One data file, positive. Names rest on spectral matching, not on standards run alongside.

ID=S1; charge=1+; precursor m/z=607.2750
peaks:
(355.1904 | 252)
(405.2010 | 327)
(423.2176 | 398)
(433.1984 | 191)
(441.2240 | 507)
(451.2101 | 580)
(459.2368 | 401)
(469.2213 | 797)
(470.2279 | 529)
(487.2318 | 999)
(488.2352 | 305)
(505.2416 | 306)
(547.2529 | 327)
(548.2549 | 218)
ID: Ion C31H43O12+, likely [M+H]+ of C31H42O12; structure open. Retention time: 3.8 min.
Peak assignments: 355.1904: C22H27O4+; 423.2176: C26H31O5+; 441.2240: C26H33O6+; 459.2368: C26H35O7+; 469.2213: C27H33O7+; 487.2318: C27H35O8+; 505.2416: C27H37O9+; 547.2529: C29H39O10+ loss of C2H4O2

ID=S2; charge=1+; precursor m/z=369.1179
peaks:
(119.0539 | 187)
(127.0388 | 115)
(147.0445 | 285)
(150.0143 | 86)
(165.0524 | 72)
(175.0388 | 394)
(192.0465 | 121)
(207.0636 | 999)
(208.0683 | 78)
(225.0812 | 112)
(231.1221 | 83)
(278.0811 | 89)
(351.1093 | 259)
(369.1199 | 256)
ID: Composition C17H21O9+; not identified further. Likely class: Cinnamic acids and derivatives. Retention time: 2.8 min.
Peak assignments: 127.0388: C6H7O3+; 147.0445: C9H7O2+; 175.0388: C10H7O3+; 207.0636: C11H11O4+; 351.1093: C17H19O8+ loss of H2O; 369.1199: C17H21O9+ (precursor)

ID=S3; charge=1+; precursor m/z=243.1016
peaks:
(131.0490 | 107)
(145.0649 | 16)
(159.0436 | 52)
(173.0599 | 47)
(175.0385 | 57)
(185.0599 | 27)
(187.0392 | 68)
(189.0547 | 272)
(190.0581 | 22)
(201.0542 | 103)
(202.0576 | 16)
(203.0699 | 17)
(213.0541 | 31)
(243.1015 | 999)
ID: Composition C15H15O3+; not identified further. Likely class: Coumarins and derivatives. Retention time: 6.1 min.
Peak assignments: 131.0490: C9H7O+; 145.0649: C10H9O+ loss of C5H6O2; 159.0436: C10H7O2+ loss of C5H8O; 173.0599: C11H9O2+ loss of C4H6O; 175.0385: C10H7O3+ loss of C5H8; 185.0599: C12H9O2+ loss of C3H6O; 187.0392: C11H7O3+ loss of C4H8; 189.0547: C11H9O3+ loss of C4H6; 201.0542: C12H9O3+ loss of C3H6; 203.0699: C12H11O3+ loss of C3H4; 213.0541: C13H9O3+ loss of C2H6; 243.1015: C15H15O3+ (precursor)

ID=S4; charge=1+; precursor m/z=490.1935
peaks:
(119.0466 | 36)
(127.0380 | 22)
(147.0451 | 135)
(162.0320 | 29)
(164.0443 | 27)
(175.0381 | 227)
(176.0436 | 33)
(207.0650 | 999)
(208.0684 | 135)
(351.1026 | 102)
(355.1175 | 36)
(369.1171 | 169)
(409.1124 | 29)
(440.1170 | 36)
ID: Ion C21H32NO12+, likely [M+NH4]+ of C21H28O12; structure open. Likely class: Cinnamic acids and derivatives. Retention time: 2.8 min.
Peak assignments: 147.0451: C9H7O2+; 175.0381: C10H7O3+; 207.0650: C11H11O4+; 369.1171: C17H21O9+
Chance of each structure for C21H28O12 [M+NH4]+: COc1cc(C=CC(=O)OCC2OC(OC(C)(C)C(=O)O)C(O)C(O)C2O)cc(OC)c1O (43%); other (57%)

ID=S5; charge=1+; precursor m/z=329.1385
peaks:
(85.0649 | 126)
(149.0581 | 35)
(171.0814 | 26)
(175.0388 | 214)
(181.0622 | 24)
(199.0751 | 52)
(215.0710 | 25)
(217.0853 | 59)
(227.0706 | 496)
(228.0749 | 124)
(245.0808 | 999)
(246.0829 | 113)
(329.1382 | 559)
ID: Composition C19H21O5+; not identified further. Likely class: Coumarins and derivatives. Retention time: 5.9 min.
Peak assignments: 85.0649: C5H9O+; 175.0388: C10H7O3+; 199.0751: C13H11O2+; 217.0853: C13H13O3+; 227.0706: C14H11O3+; 245.0808: C14H13O4+ loss of C5H8O; 329.1382: C19H21O5+ (precursor)
Chance of each structure for C19H22O6 [M+H-H2O]+: CC(C)CC(=O)OC1C(O)c2c(ccc3ccc(=O)oc23)OC1(C)C (13%); other (87%)

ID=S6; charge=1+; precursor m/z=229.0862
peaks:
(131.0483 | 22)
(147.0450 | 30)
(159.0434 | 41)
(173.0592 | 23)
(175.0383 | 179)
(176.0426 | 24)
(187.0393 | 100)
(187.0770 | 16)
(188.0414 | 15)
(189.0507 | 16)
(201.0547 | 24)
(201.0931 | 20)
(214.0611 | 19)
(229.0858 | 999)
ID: Composition C14H13O3+; not identified further. Retention time: 4.7 min.
Peak assignments: 131.0483: C9H7O+ loss of C5H6O2; 147.0450: C9H7O2+ loss of C5H6O; 159.0434: C10H7O2+ loss of C4H6O; 173.0592: C11H9O2+ loss of C3H4O; 175.0383: C10H7O3+ loss of C4H6; 187.0393: C11H7O3+ loss of C3H6; 201.0547: C12H9O3+ loss of C2H4; 229.0858: C14H13O3+ (precursor)

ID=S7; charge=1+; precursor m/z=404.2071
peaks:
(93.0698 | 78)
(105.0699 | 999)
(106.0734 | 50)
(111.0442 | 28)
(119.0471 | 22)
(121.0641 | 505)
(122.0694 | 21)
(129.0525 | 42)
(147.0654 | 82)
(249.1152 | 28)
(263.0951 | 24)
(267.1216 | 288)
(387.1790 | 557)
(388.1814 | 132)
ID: Ion C22H30NO6+, likely [M+NH4]+ of C22H26O6; structure open. Retention time: 5.3 min.
Peak assignments: 93.0698: C7H9+; 105.0699: C8H9+; 121.0641: C8H9O+; 147.0654: C6H11O4+; 267.1216: C14H19O5+; 387.1790: C22H27O6+ loss of NH3
Chance of each structure for C22H26O6 [M+NH4]+: Cc1ccc(C2OC3COC(c4ccc(C)cc4)OC3C(C(O)CO)O2)cc1 (47%); Cc1cccc(C2OC3COC(c4cccc(C)c4)OC3C(C(O)CO)O2)c1 (6%); Cc1ccccc1C1OC2COC(c3ccccc3C)OC2C(C(O)CO)O1 (5%); Cc1ccc(C2OCC(C3OC(c4ccc(C)cc4)OC3C(O)CO)O2)cc1 (4%); other (38%)

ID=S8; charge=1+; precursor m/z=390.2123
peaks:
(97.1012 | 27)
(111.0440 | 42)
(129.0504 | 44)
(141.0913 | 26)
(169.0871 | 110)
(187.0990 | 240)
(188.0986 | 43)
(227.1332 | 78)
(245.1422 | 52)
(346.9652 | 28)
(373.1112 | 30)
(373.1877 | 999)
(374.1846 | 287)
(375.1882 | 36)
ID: Composition C18H32NO8+; not identified further. Retention time: 5.2 min.
Peak assignments: 111.0440: C6H7O2+; 169.0871: C9H13O3+; 373.1877: C18H29O8+ loss of NH3

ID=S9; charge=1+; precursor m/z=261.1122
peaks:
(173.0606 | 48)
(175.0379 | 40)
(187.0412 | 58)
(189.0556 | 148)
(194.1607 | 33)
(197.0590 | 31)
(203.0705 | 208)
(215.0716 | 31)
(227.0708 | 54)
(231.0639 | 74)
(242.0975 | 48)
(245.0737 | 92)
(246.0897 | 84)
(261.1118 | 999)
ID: Composition C15H17O4+; not identified further. Retention time: 3.9 min.
Peak assignments: 173.0606: C11H9O2+ loss of C4H8O2; 175.0379: C10H7O3+ loss of C5H10O; 189.0556: C11H9O3+ loss of C4H8O; 197.0590: C13H9O2+ loss of C2H8O2; 203.0705: C12H11O3+ loss of C3H6O; 215.0716: C13H11O3+ loss of C2H6O; 227.0708: C14H11O3+ loss of CH6O; 231.0639: C13H11O4+ loss of C2H6; 261.1118: C15H17O4+ (precursor)

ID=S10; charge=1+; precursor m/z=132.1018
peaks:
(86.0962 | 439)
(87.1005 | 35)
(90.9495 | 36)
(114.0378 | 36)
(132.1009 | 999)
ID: Ion C6H14NO2+, likely [M+H]+ of C6H13NO2; structure open. Likely class: Carboxylic acids and derivatives. Retention time: 0.5 min.
Peak assignments: 86.0962: C5H12N+ loss of CH2O2; 132.1009: C6H14NO2+ (precursor)
Chance of each structure for C6H13NO2 [M+H]+: Leucine, CC(C)CC(N)C(=O)O (36%); other (64%)

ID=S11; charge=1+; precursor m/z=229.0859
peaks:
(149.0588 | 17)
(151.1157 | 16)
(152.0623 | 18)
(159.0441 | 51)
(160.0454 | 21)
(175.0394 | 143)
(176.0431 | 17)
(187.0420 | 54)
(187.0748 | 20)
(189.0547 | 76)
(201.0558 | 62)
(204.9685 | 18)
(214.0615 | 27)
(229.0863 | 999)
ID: Composition C14H13O3+; not identified further. Likely class: Coumarins and derivatives. Retention time: 3.0 min.
Peak assignments: 149.0588: C9H9O2+ loss of C5H4O; 159.0441: C10H7O2+ loss of C4H6O; 175.0394: C10H7O3+ loss of C4H6; 187.0748: C12H11O2+ loss of C2H2O; 189.0547: C11H9O3+ loss of C3H4; 201.0558: C12H9O3+ loss of C2H4; 229.0863: C14H13O3+ (precursor)
Chance of each structure for C14H12O3 [M+H]+: angenomalin, C=C(C)C1Cc2c(ccc3ccc(=O)oc23)O1 (15%); 2-prop-1-en-2-yl-2,3-dihydrofuro[2,3-g]chromen-6-one, C=C(C)C1Cc2cc3oc(=O)ccc3cc2O1 (8%); other (77%)

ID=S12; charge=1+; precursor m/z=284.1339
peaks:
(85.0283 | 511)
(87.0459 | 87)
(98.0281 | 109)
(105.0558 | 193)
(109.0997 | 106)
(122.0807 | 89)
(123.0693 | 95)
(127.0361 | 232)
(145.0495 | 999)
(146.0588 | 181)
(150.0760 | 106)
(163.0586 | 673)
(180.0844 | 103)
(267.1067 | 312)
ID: Ion C10H22NO8+, likely [M+NH4]+ of C10H18O8; structure open. Retention time: 0.4 min.
Peak assignments: 85.0283: C4H5O2+; 105.0558: C4H9O3+; 109.0997: C8H13+; 145.0495: C6H9O4+; 150.0760: C5H12NO4+; 163.0586: C6H11O5+; 267.1067: C10H19O8+ loss of NH3

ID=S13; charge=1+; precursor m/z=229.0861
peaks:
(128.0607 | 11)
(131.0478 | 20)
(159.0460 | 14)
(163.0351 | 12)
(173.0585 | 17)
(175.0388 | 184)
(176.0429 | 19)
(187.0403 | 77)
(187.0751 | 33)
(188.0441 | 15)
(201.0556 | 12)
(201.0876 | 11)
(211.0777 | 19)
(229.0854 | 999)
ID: Ion C14H13O3+, likely [M+H]+ of C14H12O3; structure open. Retention time: 4.5 min.
Peak assignments: 131.0478: C9H7O+ loss of C5H6O2; 173.0585: C11H9O2+ loss of C3H4O; 175.0388: C10H7O3+ loss of C4H6; 187.0403: C11H7O3+ loss of C3H6; 187.0751: C12H11O2+ loss of C2H2O; 201.0556: C12H9O3+ loss of C2H4; 229.0854: C14H13O3+ (precursor)
Chance of each structure for C14H12O3 [M+H]+: Seselin, CC1(C)C=Cc2c(ccc3ccc(=O)oc23)O1 (18%); Xanthyletin, CC1(C)C=Cc2cc3ccc(=O)oc3cc2O1 (11%); other (71%)

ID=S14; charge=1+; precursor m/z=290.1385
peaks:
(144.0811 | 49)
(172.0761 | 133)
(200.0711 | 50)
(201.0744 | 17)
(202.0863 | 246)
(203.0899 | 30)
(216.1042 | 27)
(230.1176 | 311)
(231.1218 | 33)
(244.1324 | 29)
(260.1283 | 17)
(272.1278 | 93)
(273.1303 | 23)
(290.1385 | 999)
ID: Ion C16H20NO4+, likely [M+H]+ of C16H19NO4; structure open. Retention time: 1.6 min.
Peak assignments: 144.0811: C10H10N+; 172.0761: C11H10NO+; 200.0711: C12H10NO2+ loss of C4H10O2; 202.0863: C12H12NO2+ loss of C4H8O2; 230.1176: C14H16NO2+ loss of C2H4O2; 244.1324: C15H18NO2+ loss of CH2O2; 260.1283: C15H18NO3+ loss of CH2O; 272.1278: C16H18NO3+ loss of H2O; 290.1385: C16H20NO4+ (precursor)

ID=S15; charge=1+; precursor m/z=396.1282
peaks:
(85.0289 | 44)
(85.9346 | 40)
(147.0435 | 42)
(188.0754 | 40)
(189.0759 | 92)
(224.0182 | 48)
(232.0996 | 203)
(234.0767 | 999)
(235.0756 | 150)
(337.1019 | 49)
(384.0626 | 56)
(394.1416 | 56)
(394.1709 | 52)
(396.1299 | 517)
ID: Ion C18H22NO9+, likely [M+H]+ of C18H21NO9; structure open. Retention time: 1.2 min.
Peak assignments: 85.0289: C4H5O2+; 147.0435: C9H7O2+; 189.0759: C8H13O5+; 224.0182: C9H6NO6+; 234.0767: C12H12NO4+; 235.0756: C16H11O2+; 396.1299: C18H22NO9+ (precursor)

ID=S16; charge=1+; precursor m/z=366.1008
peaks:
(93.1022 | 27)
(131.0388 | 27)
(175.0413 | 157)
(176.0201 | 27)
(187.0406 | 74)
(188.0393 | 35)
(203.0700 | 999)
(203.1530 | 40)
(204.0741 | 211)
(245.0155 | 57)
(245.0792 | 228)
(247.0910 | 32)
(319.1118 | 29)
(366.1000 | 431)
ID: Composition C17H20NO6S+; not identified further. Likely class: Coumarins and derivatives. Retention time: 2.4 min.
Peak assignments: 175.0413: C7H11O3S+; 187.0406: C8H11O3S+; 203.0700: C12H11O3+; 245.0792: C14H13O4+; 366.1000: C17H20NO6S+ (precursor)

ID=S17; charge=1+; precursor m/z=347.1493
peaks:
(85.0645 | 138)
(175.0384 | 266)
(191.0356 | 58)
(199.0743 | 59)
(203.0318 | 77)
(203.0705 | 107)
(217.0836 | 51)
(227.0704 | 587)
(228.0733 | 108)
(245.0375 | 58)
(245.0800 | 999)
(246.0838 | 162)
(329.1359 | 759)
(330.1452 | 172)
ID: Ion C19H23O6+, likely [M+H]+ of C19H22O6; structure open. Likely class: Coumarins and derivatives. Retention time: 5.9 min.
Peak assignments: 85.0645: C5H9O+; 175.0384: C10H7O3+; 199.0743: C13H11O2+; 203.0318: C11H7O4+; 203.0705: C12H11O3+; 227.0704: C14H11O3+; 245.0800: C14H13O4+; 329.1359: C19H21O5+ loss of H2O
Chance of each structure for C19H22O6 [M+H]+: CC(C)CC(=O)OC1C(O)c2c(ccc3ccc(=O)oc23)OC1(C)C (47%); CCC(C)C(=O)OC1C(O)c2c(ccc3ccc(=O)oc23)OC1(C)C (8%); CC(C)CC(=O)OC1c2c(ccc3ccc(=O)oc23)OC(C)(C)C1O (3%); other (42%)

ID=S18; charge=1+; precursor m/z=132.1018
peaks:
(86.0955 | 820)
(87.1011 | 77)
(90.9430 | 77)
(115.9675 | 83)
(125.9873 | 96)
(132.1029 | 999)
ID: Ion C6H14NO2+, likely [M+H]+ of C6H13NO2; structure open. Likely class: Carboxylic acids and derivatives. Retention time: 0.4 min.
Peak assignments: 86.0955: C5H12N+ loss of CH2O2; 132.1029: C6H14NO2+ (precursor)
Chance of each structure for C6H13NO2 [M+H]+: Leucine, CC(C)CC(N)C(=O)O (34%); Isoleucine, CCC(C)C(N)C(=O)O (4%); other (62%)

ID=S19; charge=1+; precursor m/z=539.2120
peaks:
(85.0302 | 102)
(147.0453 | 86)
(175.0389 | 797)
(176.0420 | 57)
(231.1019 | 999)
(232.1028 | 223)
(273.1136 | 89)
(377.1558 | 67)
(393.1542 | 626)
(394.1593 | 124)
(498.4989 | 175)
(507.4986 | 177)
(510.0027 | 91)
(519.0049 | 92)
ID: Ion C26H35O12+, likely [M+H]+ of C26H34O12; structure open. Likely class: Coumarins and derivatives. Retention time: 2.9 min.
Peak assignments: 147.0453: C9H7O2+; 175.0389: C10H7O3+; 231.1019: C14H15O3+; 273.1136: C16H17O4+; 377.1558: C20H25O7+; 393.1542: C20H25O8+
Chance of each structure for C26H34O12 [M+H]+: CC(C)=CCc1c(OC2OC(COC3OC(C)C(O)C(O)C3O)C(O)C(O)C2O)ccc2ccc(=O)oc12 (in silico) (18%); other (82%)

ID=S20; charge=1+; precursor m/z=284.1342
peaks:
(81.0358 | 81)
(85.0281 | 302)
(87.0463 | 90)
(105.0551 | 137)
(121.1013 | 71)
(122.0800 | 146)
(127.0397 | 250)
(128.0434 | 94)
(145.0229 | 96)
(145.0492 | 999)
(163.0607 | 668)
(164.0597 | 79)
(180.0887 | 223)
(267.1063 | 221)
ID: Ion C10H22NO8+, likely [M+NH4]+ of C10H18O8; structure open. Retention time: 0.4 min.
Peak assignments: 85.0281: C4H5O2+; 105.0551: C4H9O3+; 121.1013: C9H13+; 127.0397: C6H7O3+; 145.0492: C6H9O4+; 163.0607: C6H11O5+; 267.1063: C10H19O8+ loss of NH3

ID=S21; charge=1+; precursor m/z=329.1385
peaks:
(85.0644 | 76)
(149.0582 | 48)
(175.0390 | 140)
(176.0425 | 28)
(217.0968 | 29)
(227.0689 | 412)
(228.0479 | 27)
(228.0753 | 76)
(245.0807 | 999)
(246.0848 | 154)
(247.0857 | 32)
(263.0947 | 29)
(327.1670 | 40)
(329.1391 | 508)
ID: Composition C19H21O5+; not identified further. Retention time: 5.9 min.
Peak assignments: 85.0644: C5H9O+; 149.0582: C9H9O2+; 175.0390: C10H7O3+; 227.0689: C14H11O3+; 245.0807: C14H13O4+ loss of C5H8O; 329.1391: C19H21O5+ (precursor)
Chance of each structure for C19H22O6 [M+H-H2O]+: CC(C)CC(=O)OC1C(O)c2c(ccc3ccc(=O)oc23)OC1(C)C (13%); other (87%)

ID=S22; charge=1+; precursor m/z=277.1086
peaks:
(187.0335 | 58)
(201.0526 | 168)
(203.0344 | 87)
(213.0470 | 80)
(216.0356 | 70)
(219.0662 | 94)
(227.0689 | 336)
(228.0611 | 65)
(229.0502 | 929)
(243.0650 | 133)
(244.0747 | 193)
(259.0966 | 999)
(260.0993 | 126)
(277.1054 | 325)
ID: Ion C15H17O5+, likely [M+H]+ of C15H16O5; structure open. Likely class: Coumarins and derivatives. Retention time: 3.5 min.
Peak assignments: 201.0526: C12H9O3+ loss of C3H8O2; 203.0344: C11H7O4+ loss of C4H10O; 219.0662: C12H11O4+ loss of C3H6O; 227.0689: C14H11O3+ loss of CH6O2; 229.0502: C13H9O4+ loss of C2H8O; 243.0650: C14H11O4+ loss of CH6O; 259.0966: C15H15O4+ loss of H2O; 277.1054: C15H17O5+ (precursor)

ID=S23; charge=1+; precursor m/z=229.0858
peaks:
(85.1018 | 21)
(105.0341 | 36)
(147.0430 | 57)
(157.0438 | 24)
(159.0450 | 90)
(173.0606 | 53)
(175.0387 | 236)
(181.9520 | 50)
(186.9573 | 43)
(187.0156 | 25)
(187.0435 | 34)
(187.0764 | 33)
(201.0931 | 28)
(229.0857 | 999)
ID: Composition C14H13O3+; not identified further. Retention time: 0.8 min.
Peak assignments: 105.0341: C7H5O+; 147.0430: C9H7O2+ loss of C5H6O; 159.0450: C10H7O2+ loss of C4H6O; 173.0606: C11H9O2+ loss of C3H4O; 175.0387: C10H7O3+ loss of C4H6; 187.0764: C12H11O2+ loss of C2H2O; 229.0857: C14H13O3+ (precursor)
Chance of each structure: Marmesin, CC(C)(O)C1Cc2cc3ccc(=O)oc3cc2O1 as [M+H-H2O]+ (10%); 2-prop-1-en-2-yl-2,3-dihydrofuro[2,3-g]chromen-6-one, C=C(C)C1Cc2cc3oc(=O)ccc3cc2O1 as [M+H]+ (5%); angenomalin, C=C(C)C1Cc2c(ccc3ccc(=O)oc23)O1 as [M+H]+ (3%); other (82%)

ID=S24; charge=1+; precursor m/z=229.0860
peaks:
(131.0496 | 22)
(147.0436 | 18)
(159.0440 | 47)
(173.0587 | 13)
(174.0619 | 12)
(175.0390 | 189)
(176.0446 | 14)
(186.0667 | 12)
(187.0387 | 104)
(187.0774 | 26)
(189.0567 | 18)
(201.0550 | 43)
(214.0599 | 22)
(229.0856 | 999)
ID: Composition C14H13O3+; not identified further. Retention time: 4.7 min.
Peak assignments: 131.0496: C9H7O+ loss of C5H6O2; 147.0436: C9H7O2+ loss of C5H6O; 159.0440: C10H7O2+ loss of C4H6O; 173.0587: C11H9O2+ loss of C3H4O; 175.0390: C10H7O3+ loss of C4H6; 187.0387: C11H7O3+ loss of C3H6; 201.0550: C12H9O3+ loss of C2H4; 229.0856: C14H13O3+ (precursor)

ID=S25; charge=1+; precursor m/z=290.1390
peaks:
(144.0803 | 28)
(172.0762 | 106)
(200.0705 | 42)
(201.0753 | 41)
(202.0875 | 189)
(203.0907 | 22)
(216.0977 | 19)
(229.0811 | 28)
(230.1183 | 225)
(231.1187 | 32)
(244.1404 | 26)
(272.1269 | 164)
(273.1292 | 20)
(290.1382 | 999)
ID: Ion C16H20NO4+, likely [M+H]+ of C16H19NO4; structure open. Likely class: Quinolines and derivatives. Retention time: 1.6 min.
Peak assignments: 144.0803: C10H10N+; 172.0762: C11H10NO+; 200.0705: C12H10NO2+ loss of C4H10O2; 202.0875: C12H12NO2+ loss of C4H8O2; 230.1183: C14H16NO2+ loss of C2H4O2; 272.1269: C16H18NO3+ loss of H2O; 290.1382: C16H20NO4+ (precursor)

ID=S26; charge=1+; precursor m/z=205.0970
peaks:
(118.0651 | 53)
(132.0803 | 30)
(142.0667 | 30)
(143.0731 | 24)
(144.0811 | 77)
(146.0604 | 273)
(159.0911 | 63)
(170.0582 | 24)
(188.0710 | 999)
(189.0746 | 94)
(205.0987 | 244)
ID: Putatively Tryptophan (C11H12N2O2, [M+H]+): NC(Cc1c[nH]c2ccccc12)C(=O)O The spectrum does not separate it from O=C(O)CNCc1c[nH]c2ccccc12. Belongs to Organoheterocyclic compounds / Indoles and derivatives. Retention time: 1.3 min.
Peak assignments: 118.0651: C8H8N+ loss of C3H5NO2; 132.0803: C9H10N+ loss of C2H3NO2; 144.0811: C10H10N+ loss of CH3NO2; 146.0604: C9H8NO+ loss of C2H5NO; 159.0911: C10H11N2+ loss of CH2O2; 188.0710: C11H10NO2+ loss of NH3; 205.0987: C11H13N2O2+ (precursor)

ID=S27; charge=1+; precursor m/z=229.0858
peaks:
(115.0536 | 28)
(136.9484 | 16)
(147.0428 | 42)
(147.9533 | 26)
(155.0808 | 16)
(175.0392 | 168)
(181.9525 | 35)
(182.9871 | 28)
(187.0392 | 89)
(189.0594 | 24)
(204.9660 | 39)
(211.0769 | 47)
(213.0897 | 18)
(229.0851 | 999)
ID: Composition C14H13O3+; not identified further. Retention time: 0.9 min.
Peak assignments: 115.0536: C9H7+; 147.0428: C9H7O2+ loss of C5H6O; 175.0392: C10H7O3+ loss of C4H6; 187.0392: C11H7O3+ loss of C3H6; 211.0769: C14H11O2+ loss of H2O; 229.0851: C14H13O3+ (precursor)
Chance of each structure: Marmesin, CC(C)(O)C1Cc2cc3ccc(=O)oc3cc2O1 as [M+H-H2O]+ (7%); 2-prop-1-en-2-yl-2,3-dihydrofuro[2,3-g]chromen-6-one, C=C(C)C1Cc2cc3oc(=O)ccc3cc2O1 as [M+H]+ (4%); other (89%)

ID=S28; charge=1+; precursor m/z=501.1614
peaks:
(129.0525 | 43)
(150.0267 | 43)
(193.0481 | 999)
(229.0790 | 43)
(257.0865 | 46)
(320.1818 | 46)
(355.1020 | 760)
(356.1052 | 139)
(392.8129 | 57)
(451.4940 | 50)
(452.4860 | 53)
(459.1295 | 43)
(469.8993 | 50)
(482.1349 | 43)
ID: Ion C22H29O13+, likely [M+H]+ of C22H28O13; structure open. Retention time: 2.0 min.
Peak assignments: 193.0481: C10H9O4+; 257.0865: C8H17O9+; 355.1020: C16H19O9+
Chance of each structure for C22H28O13 [M+H]+: 5-Hydroxy-2-methylchromone-7-O-rutinoside, Cc1cc(=O)c2c(O)cc(OC3OC(COC4OC(C)C(O)C(O)C4O)C(O)C(O)C3O)cc2o1 (19%); COc1cc2ccc(=O)oc2cc1OC1OC(COC2OC(C)C(O)C(O)C2O)C(O)C(O)C1O (5%); COc1cc(OC2OC(COC3OC(C)C(O)C(O)C3O)C(O)C(O)C2O)c2oc(=O)ccc2c1 (3%); other (73%)

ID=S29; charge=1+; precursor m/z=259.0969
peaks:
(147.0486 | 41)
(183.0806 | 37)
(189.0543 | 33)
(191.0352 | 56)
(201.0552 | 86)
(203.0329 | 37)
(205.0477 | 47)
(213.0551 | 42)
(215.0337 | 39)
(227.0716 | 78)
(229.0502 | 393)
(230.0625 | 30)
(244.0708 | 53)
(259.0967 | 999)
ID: Composition C15H15O4+; not identified further. Retention time: 5.2 min.
Peak assignments: 183.0806: C13H11O+ loss of C2H4O3; 189.0543: C11H9O3+ loss of C4H6O; 191.0352: C10H7O4+ loss of C5H8; 201.0552: C12H9O3+ loss of C3H6O; 203.0329: C11H7O4+ loss of C4H8; 205.0477: C11H9O4+ loss of C4H6; 213.0551: C13H9O3+ loss of C2H6O; 215.0337: C12H7O4+ loss of C3H8; 227.0716: C14H11O3+ loss of CH4O; 229.0502: C13H9O4+ loss of C2H6; 259.0967: C15H15O4+ (precursor)

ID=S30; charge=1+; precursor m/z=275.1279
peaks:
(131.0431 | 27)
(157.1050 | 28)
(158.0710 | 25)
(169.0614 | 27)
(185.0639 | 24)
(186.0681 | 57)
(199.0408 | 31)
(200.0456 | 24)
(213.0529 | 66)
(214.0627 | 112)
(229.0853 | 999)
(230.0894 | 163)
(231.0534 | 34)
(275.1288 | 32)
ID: Ion C16H19O4+, likely [M+H]+ of C16H18O4; structure open. Likely class: Coumarins and derivatives. Retention time: 4.7 min.
Peak assignments: 213.0529: C13H9O3+ loss of C3H10O; 229.0853: C14H13O3+ loss of C2H6O; 275.1288: C16H19O4+ (precursor)
Chance of each structure for C16H18O4 [M+H]+: CCOC(C)(C)C=Cc1cc2ccc(=O)oc2cc1O (in silico) (6%); CCOC(C)(C)C1Cc2cc3ccc(=O)oc3cc2O1 (in silico) (5%); CCOC1Cc2cc3ccc(=O)oc3cc2OC1(C)C (in silico) (3%); other (86%)

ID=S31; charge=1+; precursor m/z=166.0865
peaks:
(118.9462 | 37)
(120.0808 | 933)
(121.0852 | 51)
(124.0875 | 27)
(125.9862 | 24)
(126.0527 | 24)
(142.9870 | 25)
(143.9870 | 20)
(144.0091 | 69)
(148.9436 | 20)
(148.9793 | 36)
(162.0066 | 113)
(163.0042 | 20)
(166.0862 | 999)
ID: Ion C9H12NO2+, likely [M+H]+ of C9H11NO2; structure open. Retention time: 0.7 min.
Peak assignments: 120.0808: C8H10N+ loss of CH2O2; 166.0862: C9H12NO2+ (precursor)

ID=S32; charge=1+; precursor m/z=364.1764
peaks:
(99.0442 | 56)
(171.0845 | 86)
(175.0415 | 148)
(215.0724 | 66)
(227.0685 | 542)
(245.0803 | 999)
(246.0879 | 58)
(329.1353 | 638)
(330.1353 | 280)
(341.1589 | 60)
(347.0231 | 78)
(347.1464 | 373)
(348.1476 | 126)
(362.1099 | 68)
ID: Composition C19H26NO6+; not identified further. Likely class: Coumarins and derivatives. Retention time: 5.9 min.
Peak assignments: 99.0442: C5H7O2+; 245.0803: C14H13O4+; 329.1353: C19H21O5+ loss of H2O + NH3; 330.1353: C18H20NO5+ loss of CH6O; 347.1464: C19H23O6+ loss of NH3

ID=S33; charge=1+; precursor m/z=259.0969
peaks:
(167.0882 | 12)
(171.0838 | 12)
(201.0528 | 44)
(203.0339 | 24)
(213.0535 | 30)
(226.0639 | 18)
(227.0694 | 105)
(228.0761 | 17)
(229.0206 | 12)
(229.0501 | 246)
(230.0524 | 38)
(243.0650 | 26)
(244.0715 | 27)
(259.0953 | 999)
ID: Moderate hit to Xanthoxyletin, COc1c2c(cc3oc(=O)ccc13)OC(C)(C)C=C2; C15H14O4 as [M+H]+. The formula is firmer than the structure. Retention time: 5.7 min.
Peak assignments: 201.0528: C12H9O3+ loss of C3H6O; 203.0339: C11H7O4+ loss of C4H8; 213.0535: C13H9O3+ loss of C2H6O; 227.0694: C14H11O3+ loss of CH4O; 229.0501: C13H9O4+ loss of C2H6; 243.0650: C14H11O4+ loss of CH4; 259.0953: C15H15O4+ (precursor)

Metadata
Organism or sample type: Citrus sinensis
MS platform: maXis 4G
Study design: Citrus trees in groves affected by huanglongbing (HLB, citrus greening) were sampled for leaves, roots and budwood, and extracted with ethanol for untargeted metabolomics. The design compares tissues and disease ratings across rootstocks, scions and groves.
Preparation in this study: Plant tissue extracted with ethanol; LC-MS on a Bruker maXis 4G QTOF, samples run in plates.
This injection: genotype: rootstock: 897 (Cleo x Flying Dragon Trifoliate); health: Sick; hlb disease rating: 4; material: Roots; strain: Ruby Red
Dataset: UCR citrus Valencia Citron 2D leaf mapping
